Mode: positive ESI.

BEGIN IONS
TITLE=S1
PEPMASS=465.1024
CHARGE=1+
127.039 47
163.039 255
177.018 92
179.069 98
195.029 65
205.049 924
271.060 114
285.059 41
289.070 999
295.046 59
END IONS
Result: The ion is C21H21O12+. Class: Flavonoids. (p = 0.98). RT = 3.4 min.
Peak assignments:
  m/z 127.039 C6H7O3+
  m/z 163.039 C9H7O3+
  m/z 177.018 C9H5O4+
  m/z 195.029 C9H7O5+
  m/z 205.049 C11H9O4+
  m/z 271.060 C15H11O5+ (loss of C6H10O7)
  m/z 289.070 C15H13O6+ (loss of C6H8O6)
  m/z 295.046 C13H11O8+ (loss of C8H10O4)

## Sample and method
Species: Squamellaria kajewskii
Acquired on: Orbitrap Fusion
Study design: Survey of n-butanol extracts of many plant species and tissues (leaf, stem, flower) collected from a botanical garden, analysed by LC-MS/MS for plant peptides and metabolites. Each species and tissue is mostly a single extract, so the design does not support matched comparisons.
Setting: botanical garden, adult live plants
Material: flower
Data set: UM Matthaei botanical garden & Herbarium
Tags: Plant peptides
Accession: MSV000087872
